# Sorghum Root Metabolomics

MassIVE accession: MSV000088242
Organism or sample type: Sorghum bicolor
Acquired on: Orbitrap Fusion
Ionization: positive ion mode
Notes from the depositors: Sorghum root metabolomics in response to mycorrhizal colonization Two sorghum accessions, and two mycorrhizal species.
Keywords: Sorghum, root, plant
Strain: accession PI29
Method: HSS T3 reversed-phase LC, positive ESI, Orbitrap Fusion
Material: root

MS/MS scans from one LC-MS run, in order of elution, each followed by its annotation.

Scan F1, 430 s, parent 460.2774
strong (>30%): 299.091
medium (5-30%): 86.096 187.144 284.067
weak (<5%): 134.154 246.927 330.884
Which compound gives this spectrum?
Not annotated.

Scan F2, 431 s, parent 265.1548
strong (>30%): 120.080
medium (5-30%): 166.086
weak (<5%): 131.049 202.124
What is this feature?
Likely formula C14H20N2O3 ([M+H]+, ion C14H21N2O3+). (p = 0.93).
Candidates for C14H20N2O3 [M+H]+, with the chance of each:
- Valylphenylalanine, CC(C)C(N)C(=O)NC(Cc1ccccc1)C(=O)O: 14%
- 2-(5-aminopentanoylamino)-3-phenylpropanoic acid, NCCCCC(=O)NC(Cc1ccccc1)C(=O)O: 4%
- not listed: 82%
Peak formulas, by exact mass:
- 120.080 = C8H10N+
- 131.049 = C9H7O+
- 166.086 = C9H12NO2+ loss of C5H9NO

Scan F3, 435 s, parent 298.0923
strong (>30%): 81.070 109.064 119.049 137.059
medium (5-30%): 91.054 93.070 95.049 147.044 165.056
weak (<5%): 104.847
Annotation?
The ion is C13H16NO7+. (p = 0.99).
Peak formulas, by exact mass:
- 81.070 = C6H9+
- 91.054 = C7H7+
- 93.070 = C7H9+
- 95.049 = C6H7O+
- 109.064 = C7H9O+
- 119.049 = C8H7O+
- 137.059 = C8H9O2+
- 147.044 = C9H7O2+

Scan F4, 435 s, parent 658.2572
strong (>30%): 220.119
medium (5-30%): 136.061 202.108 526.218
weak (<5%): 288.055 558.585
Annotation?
Unassigned.

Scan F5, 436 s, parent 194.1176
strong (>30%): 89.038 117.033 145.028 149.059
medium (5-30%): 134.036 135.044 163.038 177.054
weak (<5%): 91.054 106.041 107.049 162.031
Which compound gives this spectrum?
The ion is C11H16NO2+. (p = 0.99).
Peak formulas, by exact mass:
- 89.038 = C7H5+
- 91.054 = C7H7+
- 117.033 = C8H5O+ loss of C3H11NO
- 134.036 = C8H6O2+•
- 135.044 = C8H7O2+ loss of C3H9N
- 149.059 = C9H9O2+ loss of C2H7N

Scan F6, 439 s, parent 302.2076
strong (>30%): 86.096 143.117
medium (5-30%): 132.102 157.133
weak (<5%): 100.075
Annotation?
Likely formula C14H27N3O4 ([M+H]+, ion C14H28N3O4+). (p = 0.97).
Candidates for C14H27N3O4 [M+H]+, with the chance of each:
- Ala-Val-Leu, CC(C)CC(NC(=O)C(NC(=O)C(C)N)C(C)C)C(=O)O: 9%
- Ala-Val-Ile, CCC(C)C(NC(=O)C(NC(=O)C(C)N)C(C)C)C(=O)O: 6%
- not listed: 85%
Peak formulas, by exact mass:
- 86.096 = C5H12N+
- 132.102 = C6H14NO2+
- 143.117 = C7H15N2O+
- 157.133 = C8H17N2O+

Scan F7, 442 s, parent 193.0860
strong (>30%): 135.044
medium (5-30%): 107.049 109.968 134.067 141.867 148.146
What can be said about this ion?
Likely formula C11H12O3 ([M+H]+, ion C11H13O3+). (p = 0.97).
Candidates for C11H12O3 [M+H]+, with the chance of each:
- Piperonyl acetone, CC(=O)CCc1ccc2c(c1)OCO2: 35%
- Helional, CC(C=O)Cc1ccc2c(c1)OCO2: 6%
- not listed: 59%
Peak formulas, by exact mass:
- 107.049 = C7H7O+ loss of C4H6O2
- 135.044 = C8H7O2+ loss of C3H6O

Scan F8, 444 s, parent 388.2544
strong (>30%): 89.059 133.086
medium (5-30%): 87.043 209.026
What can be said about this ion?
Best structure, with high confidence: Octaethylene glycol, OCCOCCOCCOCCOCCOCCOCCOCCO (C16H34O9, [M+NH4]+). (p = 0.91).
Candidates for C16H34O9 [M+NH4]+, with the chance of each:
- Octaethylene glycol, OCCOCCOCCOCCOCCOCCOCCOCCO: 91%
- not listed: 9%
Peak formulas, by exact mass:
- 87.043 = C4H7O2+
- 89.059 = C4H9O2+ (piece *CCOCCO)
- 133.086 = C6H13O3+ (piece *CCOCCOCCO)

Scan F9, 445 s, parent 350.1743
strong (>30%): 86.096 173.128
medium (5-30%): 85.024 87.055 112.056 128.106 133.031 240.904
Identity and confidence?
Likely formula C14H27N3O5S ([M+H]+, ion C14H28N3O5S+). (p = 0.98).
Candidates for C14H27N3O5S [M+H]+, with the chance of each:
- Ser-Ile-Met, CCC(C)C(NC(=O)C(N)CO)C(=O)NC(CCSC)C(=O)O: 11%
- Ser-Leu-Met, CSCCC(NC(=O)C(CC(C)C)NC(=O)C(N)CO)C(=O)O: 6%
- not listed: 83%
Peak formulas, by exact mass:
- 86.096 = C5H12N+
- 87.055 = C3H7N2O+
- 128.106 = C7H14NO+
- 133.031 = C5H9O2S+
- 173.128 = C8H17N2O2+

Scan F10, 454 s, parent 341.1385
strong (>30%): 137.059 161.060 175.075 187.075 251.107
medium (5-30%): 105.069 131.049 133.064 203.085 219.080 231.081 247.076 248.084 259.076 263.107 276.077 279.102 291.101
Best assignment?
The ion is C20H21O5+. (p = 1.00).
Candidates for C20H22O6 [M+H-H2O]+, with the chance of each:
- Dehydrodiconiferyl alcohol, COc1cc(C2Oc3c(OC)cc(C=CCO)cc3C2CO)ccc1O: 9%
- COc1cc(C2Oc3cc(C=CCO)cc(OC)c3C2CO)ccc1O: 3%
- not listed: 88%
Peak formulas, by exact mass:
- 105.069 = C8H9+
- 131.049 = C9H7O+
- 133.064 = C9H9O+
- 137.059 = C8H9O2+
- 161.060 = C10H9O2+
- 175.075 = C11H11O2+
- 187.075 = C12H11O2+
- 203.085 = C16H11+
- 219.080 = C16H11O+
- 231.081 = C17H11O+
- 276.077 = C18H12O3+•
- 291.101 = C19H15O3+ loss of CH6O2

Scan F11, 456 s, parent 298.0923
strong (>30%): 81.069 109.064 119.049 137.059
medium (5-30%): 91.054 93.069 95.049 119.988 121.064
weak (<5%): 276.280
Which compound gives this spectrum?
The ion is C13H16NO7+. Class: Carboxylic acids and derivatives. (p = 0.99).
Peak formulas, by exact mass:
- 81.069 = C6H9+
- 91.054 = C7H7+
- 93.069 = C7H9+
- 95.049 = C6H7O+
- 109.064 = C7H9O+
- 119.049 = C8H7O+
- 121.064 = C8H9O+
- 137.059 = C8H9O2+

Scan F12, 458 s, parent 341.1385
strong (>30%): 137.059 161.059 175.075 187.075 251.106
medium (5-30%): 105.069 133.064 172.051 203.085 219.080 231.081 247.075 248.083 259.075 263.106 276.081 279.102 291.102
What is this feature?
The ion is C20H21O5+. (p = 1.00).
Peak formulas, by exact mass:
- 105.069 = C8H9+
- 133.064 = C9H9O+
- 137.059 = C8H9O2+
- 161.059 = C10H9O2+
- 172.051 = C11H8O2+•
- 175.075 = C11H11O2+
- 187.075 = C12H11O2+
- 203.085 = C16H11+
- 219.080 = C16H11O+
- 247.075 = C17H11O2+ loss of C3H10O3
- 248.083 = C17H12O2+•
- 251.106 = C17H15O2+ loss of C3H6O3
- 259.075 = C18H11O2+ loss of C2H10O3
- 263.106 = C18H15O2+ loss of C2H6O3

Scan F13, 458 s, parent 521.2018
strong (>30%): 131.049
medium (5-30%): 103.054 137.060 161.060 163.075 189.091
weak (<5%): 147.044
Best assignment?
The ion is C26H33O11+. (p = 1.00).
Peak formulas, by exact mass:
- 103.054 = C8H7+
- 131.049 = C9H7O+
- 137.060 = C8H9O2+
- 147.044 = C9H7O2+
- 161.060 = C10H9O2+
- 163.075 = C10H11O2+
- 189.091 = C12H13O2+

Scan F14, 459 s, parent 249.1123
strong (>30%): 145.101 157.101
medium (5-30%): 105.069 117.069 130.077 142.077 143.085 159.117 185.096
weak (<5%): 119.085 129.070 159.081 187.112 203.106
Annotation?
Likely formula C14H16O4 ([M+H]+, ion C14H17O4+). (p = 0.72).
Peak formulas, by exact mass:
- 105.069 = C8H9+
- 117.069 = C9H9+
- 119.085 = C9H11+
- 129.070 = C10H9+
- 130.077 = C10H10+•
- 143.085 = C11H11+
- 145.101 = C11H13+
- 157.101 = C12H13+ loss of C2H4O4
- 159.117 = C12H15+ loss of C2H2O4
- 185.096 = C13H13O+ loss of CH2O2 + H2O
- 187.112 = C13H15O+ loss of CH2O3
- 203.106 = C13H15O2+ loss of CH2O2

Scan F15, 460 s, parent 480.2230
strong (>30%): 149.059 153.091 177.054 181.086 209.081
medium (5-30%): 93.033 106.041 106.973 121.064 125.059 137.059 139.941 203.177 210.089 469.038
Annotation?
The ion is C24H34NO9+. (p = 0.98).
Peak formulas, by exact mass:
- 93.033 = C6H5O+
- 121.064 = C8H9O+
- 125.059 = C7H9O2+
- 137.059 = C8H9O2+
- 149.059 = C9H9O2+
- 153.091 = C9H13O2+
- 177.054 = C10H9O3+
- 181.086 = C10H13O3+
- 209.081 = C11H13O4+

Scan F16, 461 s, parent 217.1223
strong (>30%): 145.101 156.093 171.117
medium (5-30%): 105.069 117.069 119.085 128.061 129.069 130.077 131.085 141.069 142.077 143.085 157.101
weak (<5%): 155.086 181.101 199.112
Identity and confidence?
The ion is C14H17O2+. (p = 1.00).
Peak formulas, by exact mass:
- 105.069 = C8H9+
- 117.069 = C9H9+
- 119.085 = C9H11+ loss of C5H6O2
- 129.069 = C10H9+ loss of C4H8O2
- 130.077 = C10H10+•
- 131.085 = C10H11+ loss of C4H6O2
- 141.069 = C11H9+ loss of C3H8O2
- 142.077 = C11H10+•
- 143.085 = C11H11+ loss of C3H6O2
- 145.101 = C11H13+ loss of C3H4O2
- 156.093 = C12H12+•
- 157.101 = C12H13+ loss of C2H4O2
- 171.117 = C13H15+ loss of CH2O2

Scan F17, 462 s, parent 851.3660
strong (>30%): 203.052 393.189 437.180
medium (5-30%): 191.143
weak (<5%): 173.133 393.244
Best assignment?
No confident match or formula.

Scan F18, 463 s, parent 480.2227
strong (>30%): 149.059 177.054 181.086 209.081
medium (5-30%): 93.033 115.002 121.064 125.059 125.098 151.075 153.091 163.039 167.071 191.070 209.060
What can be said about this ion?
Likely formula C24H30O9 ([M+NH4]+, ion C24H34NO9+). (p = 0.97).
Peak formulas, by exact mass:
- 93.033 = C6H5O+
- 115.002 = C4H3O4+
- 121.064 = C8H9O+
- 125.059 = C7H9O2+
- 149.059 = C9H9O2+
- 151.075 = C9H11O2+
- 153.091 = C9H13O2+
- 163.039 = C9H7O3+
- 177.054 = C10H9O3+
- 181.086 = C10H13O3+
- 191.070 = C11H11O3+
- 209.081 = C11H13O4+

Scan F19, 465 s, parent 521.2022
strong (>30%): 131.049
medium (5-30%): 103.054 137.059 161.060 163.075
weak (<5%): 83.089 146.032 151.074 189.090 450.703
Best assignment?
The ion is C26H33O11+. (p = 1.00).
Peak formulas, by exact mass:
- 103.054 = C8H7+
- 131.049 = C9H7O+
- 137.059 = C8H9O2+
- 161.060 = C10H9O2+
- 163.075 = C10H11O2+

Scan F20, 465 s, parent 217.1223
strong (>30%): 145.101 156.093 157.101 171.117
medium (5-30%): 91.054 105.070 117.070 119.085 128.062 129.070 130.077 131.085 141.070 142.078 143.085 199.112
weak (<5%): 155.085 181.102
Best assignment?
The ion is C14H17O2+. (p = 1.00).
Peak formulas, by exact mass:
- 91.054 = C7H7+
- 105.070 = C8H9+
- 117.070 = C9H9+
- 119.085 = C9H11+ loss of C5H6O2
- 129.070 = C10H9+ loss of C4H8O2
- 130.077 = C10H10+•
- 131.085 = C10H11+ loss of C4H6O2
- 141.070 = C11H9+ loss of C3H8O2
- 142.078 = C11H10+•
- 143.085 = C11H11+ loss of C3H6O2
- 145.101 = C11H13+ loss of C3H4O2
- 156.093 = C12H12+•
- 157.101 = C12H13+ loss of C2H4O2
- 171.117 = C13H15+ loss of CH2O2

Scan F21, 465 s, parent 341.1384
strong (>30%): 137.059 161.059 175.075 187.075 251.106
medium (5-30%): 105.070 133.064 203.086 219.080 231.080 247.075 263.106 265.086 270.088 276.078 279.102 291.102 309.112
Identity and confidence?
The ion is C20H21O5+. (p = 1.00).
Peak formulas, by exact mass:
- 105.070 = C8H9+
- 133.064 = C9H9O+
- 137.059 = C8H9O2+
- 161.059 = C10H9O2+
- 175.075 = C11H11O2+
- 187.075 = C12H11O2+
- 203.086 = C16H11+
- 219.080 = C16H11O+
- 231.080 = C17H11O+
- 247.075 = C17H11O2+ loss of C3H10O3
- 251.106 = C17H15O2+ loss of C3H6O3
- 263.106 = C18H15O2+ loss of C2H6O3
- 279.102 = C18H15O3+ loss of C2H6O2
- 309.112 = C19H17O4+ loss of CH4O

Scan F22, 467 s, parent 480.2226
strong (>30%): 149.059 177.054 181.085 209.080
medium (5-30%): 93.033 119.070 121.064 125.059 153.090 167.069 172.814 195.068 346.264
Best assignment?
Likely formula C24H30O9 ([M+NH4]+, ion C24H34NO9+). (p = 0.97).
Peak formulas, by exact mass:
- 93.033 = C6H5O+
- 119.070 = C5H11O3+
- 121.064 = C8H9O+
- 125.059 = C7H9O2+
- 149.059 = C9H9O2+
- 153.090 = C9H13O2+
- 167.069 = C9H11O3+
- 177.054 = C10H9O3+
- 181.085 = C10H13O3+
- 209.080 = C11H13O4+

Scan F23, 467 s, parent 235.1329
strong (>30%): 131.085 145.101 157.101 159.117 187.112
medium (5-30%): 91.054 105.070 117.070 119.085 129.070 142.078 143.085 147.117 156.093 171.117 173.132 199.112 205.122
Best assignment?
Likely formula C14H18O3 ([M+H]+, ion C14H19O3+). (p = 0.76).
Candidates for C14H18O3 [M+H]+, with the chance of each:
- Pterosin G, Cc1cc2c(c(C)c1CCO)C(=O)C(CO)C2: 11%
- CC1=CC2CC(C)(C)C(O)C2C2=C1COC2=O: 4%
- not listed: 85%
Peak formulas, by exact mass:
- 91.054 = C7H7+
- 105.070 = C8H9+
- 117.070 = C9H9+
- 119.085 = C9H11+
- 129.070 = C10H9+
- 131.085 = C10H11+
- 142.078 = C11H10+•
- 143.085 = C11H11+ loss of C3H8O3
- 145.101 = C11H13+ loss of C3H6O3
- 147.117 = C11H15+ loss of C3H4O3
- 156.093 = C12H12+•
- 157.101 = C12H13+ loss of C2H6O3
- 159.117 = C12H15+ loss of C2H4O3
- 171.117 = C13H15+ loss of CH2O2 + H2O
- 173.132 = C13H17+ loss of CH2O3
- 187.112 = C13H15O+ loss of CH4O2
- 199.112 = C14H15O+ loss of 2 H2O
- 205.122 = C13H17O2+ loss of CH2O

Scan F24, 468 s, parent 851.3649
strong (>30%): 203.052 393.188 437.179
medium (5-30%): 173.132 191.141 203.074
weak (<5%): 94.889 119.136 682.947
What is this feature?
Not annotated.

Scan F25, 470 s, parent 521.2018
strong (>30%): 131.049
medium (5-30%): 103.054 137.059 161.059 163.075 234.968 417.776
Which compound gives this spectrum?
The ion is C26H33O11+. (p = 1.00).
Peak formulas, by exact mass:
- 103.054 = C8H7+
- 131.049 = C9H7O+
- 137.059 = C8H9O2+
- 161.059 = C10H9O2+
- 163.075 = C10H11O2+

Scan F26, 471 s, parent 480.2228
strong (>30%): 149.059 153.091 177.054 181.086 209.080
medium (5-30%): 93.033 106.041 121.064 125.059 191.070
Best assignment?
The ion is C24H34NO9+. (p = 0.98).
Peak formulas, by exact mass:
- 93.033 = C6H5O+
- 121.064 = C8H9O+
- 125.059 = C7H9O2+
- 149.059 = C9H9O2+
- 153.091 = C9H13O2+
- 177.054 = C10H9O3+
- 181.086 = C10H13O3+
- 191.070 = C11H11O3+
- 209.080 = C11H13O4+

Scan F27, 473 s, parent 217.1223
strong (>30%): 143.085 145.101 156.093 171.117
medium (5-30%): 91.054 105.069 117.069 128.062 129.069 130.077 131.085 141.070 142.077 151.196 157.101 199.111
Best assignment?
The ion is C14H17O2+. (p = 1.00).
Peak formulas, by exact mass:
- 91.054 = C7H7+
- 105.069 = C8H9+
- 117.069 = C9H9+
- 128.062 = C10H8+•
- 129.069 = C10H9+ loss of C4H8O2
- 130.077 = C10H10+•
- 131.085 = C10H11+ loss of C4H6O2
- 141.070 = C11H9+ loss of C3H8O2
- 142.077 = C11H10+•
- 143.085 = C11H11+ loss of C3H6O2
- 145.101 = C11H13+ loss of C3H4O2
- 156.093 = C12H12+•
- 157.101 = C12H13+ loss of C2H4O2
- 171.117 = C13H15+ loss of CH2O2
- 199.111 = C14H15O+ loss of H2O

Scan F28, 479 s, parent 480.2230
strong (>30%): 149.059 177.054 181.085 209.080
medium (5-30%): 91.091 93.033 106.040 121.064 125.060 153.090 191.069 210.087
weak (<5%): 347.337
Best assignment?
Likely formula C24H30O9 ([M+NH4]+, ion C24H34NO9+). (p = 0.97).
Peak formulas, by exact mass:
- 93.033 = C6H5O+
- 121.064 = C8H9O+
- 125.060 = C7H9O2+
- 149.059 = C9H9O2+
- 153.090 = C9H13O2+
- 177.054 = C10H9O3+
- 181.085 = C10H13O3+
- 191.069 = C11H11O3+
- 209.080 = C11H13O4+

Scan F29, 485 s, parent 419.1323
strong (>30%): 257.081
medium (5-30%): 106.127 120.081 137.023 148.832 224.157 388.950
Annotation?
Not annotated.
